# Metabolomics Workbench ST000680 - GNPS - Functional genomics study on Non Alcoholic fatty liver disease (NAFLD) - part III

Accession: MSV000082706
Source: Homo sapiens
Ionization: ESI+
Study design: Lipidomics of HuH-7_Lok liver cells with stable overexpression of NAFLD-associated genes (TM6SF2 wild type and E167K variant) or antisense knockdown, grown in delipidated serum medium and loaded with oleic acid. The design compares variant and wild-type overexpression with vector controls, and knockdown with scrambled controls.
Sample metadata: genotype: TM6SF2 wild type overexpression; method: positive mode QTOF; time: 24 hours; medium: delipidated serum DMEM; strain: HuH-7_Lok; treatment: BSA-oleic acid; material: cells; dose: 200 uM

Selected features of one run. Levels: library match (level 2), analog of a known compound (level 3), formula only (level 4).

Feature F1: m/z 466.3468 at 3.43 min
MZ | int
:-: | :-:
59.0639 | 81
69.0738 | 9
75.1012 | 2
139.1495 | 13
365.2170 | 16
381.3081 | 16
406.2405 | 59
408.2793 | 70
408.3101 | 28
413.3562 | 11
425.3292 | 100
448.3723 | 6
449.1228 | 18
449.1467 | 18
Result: Unassigned.

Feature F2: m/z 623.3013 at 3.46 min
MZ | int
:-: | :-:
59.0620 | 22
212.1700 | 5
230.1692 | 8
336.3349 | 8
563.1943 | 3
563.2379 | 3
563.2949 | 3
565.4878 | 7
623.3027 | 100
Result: No annotation.

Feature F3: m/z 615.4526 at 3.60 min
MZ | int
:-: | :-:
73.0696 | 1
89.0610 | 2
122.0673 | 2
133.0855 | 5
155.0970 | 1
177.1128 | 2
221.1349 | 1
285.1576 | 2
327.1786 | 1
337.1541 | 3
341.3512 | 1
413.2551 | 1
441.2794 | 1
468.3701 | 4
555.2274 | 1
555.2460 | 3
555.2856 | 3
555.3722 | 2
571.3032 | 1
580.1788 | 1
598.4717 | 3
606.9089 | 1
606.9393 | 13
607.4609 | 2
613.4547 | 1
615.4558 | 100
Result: No annotation.

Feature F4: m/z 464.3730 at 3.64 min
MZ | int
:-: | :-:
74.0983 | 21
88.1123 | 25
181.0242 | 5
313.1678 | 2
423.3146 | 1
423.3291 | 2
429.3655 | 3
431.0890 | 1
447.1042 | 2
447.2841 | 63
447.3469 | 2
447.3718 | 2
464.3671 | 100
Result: Unassigned.

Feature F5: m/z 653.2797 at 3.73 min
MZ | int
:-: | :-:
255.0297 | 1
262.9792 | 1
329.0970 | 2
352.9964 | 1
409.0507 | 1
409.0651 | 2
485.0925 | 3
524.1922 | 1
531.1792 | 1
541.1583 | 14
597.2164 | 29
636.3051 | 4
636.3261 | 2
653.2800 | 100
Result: No confident match or formula.

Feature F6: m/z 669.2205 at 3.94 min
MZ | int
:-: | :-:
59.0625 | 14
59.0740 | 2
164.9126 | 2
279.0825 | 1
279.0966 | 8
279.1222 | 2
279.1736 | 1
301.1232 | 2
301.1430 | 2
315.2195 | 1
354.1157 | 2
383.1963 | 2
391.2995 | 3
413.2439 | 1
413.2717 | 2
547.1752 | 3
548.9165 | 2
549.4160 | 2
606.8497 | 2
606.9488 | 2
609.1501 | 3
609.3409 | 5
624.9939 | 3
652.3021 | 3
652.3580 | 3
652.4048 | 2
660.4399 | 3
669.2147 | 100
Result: Not annotated.

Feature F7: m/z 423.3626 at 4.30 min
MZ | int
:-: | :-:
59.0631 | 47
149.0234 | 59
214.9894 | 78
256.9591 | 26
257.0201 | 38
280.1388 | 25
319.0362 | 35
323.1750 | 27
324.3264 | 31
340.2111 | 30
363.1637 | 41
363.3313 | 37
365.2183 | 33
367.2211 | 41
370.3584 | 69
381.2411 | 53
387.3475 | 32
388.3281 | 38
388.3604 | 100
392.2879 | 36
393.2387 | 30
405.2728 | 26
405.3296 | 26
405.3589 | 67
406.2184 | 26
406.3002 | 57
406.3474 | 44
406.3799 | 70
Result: No confident match or formula.

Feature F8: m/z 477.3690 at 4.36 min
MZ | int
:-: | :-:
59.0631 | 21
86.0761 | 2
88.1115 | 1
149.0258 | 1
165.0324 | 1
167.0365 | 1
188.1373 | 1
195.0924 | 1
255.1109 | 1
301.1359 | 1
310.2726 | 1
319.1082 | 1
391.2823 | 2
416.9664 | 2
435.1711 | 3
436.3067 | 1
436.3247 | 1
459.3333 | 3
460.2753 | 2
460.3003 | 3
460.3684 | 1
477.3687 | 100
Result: Unknown.

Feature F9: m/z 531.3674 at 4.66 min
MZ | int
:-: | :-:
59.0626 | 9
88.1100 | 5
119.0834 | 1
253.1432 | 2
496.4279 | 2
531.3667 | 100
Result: No confident match or formula.

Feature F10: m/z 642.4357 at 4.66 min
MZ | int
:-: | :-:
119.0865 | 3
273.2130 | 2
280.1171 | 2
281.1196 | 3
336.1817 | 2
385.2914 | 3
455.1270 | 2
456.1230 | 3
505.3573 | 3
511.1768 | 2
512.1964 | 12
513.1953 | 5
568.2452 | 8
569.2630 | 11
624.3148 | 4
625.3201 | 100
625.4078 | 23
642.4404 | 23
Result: No confident match or formula.

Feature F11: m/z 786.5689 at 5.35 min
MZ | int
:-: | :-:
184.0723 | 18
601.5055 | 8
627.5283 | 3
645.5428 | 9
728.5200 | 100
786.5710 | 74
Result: Not annotated.

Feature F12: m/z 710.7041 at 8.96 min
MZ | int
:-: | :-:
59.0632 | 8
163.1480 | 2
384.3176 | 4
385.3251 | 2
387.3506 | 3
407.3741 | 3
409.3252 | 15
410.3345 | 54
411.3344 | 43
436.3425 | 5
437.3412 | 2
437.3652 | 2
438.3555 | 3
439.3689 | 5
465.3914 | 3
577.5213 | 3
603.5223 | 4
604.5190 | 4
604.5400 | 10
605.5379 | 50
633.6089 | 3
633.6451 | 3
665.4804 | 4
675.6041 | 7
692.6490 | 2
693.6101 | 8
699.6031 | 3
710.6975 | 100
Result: Not annotated.

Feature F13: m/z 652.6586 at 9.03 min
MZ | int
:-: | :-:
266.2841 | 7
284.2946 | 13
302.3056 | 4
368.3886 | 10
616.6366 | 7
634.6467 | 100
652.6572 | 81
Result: C42H85NO3, seen as [M+H]+: Cer 42:0;O2.
Peak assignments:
- 266.2841: C18H36N+
- 284.2946: C18H38NO+
- 302.3056: C18H40NO2+
- 368.3886: C24H50NO+
- 616.6366: C42H82NO+
- 634.6467: C42H84NO2+
- 652.6572: C42H86NO3+ precursor

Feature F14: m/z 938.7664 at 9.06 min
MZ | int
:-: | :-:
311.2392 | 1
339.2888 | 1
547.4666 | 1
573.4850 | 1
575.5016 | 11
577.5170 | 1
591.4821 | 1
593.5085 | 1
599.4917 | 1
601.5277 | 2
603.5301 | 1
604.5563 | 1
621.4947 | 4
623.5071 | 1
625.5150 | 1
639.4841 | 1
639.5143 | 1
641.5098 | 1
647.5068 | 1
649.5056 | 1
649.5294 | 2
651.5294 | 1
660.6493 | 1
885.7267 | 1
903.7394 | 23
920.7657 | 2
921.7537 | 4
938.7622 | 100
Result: Unassigned.

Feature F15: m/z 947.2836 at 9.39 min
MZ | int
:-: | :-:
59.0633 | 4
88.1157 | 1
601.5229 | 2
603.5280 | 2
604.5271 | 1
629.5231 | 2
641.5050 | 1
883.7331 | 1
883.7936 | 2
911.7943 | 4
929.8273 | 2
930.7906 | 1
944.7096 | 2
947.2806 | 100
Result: No annotation.

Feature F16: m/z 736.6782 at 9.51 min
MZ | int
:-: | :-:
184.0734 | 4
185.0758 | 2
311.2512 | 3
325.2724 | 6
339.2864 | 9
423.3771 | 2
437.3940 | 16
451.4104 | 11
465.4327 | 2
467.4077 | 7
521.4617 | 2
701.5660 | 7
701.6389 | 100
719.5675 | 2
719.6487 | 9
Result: No annotation.
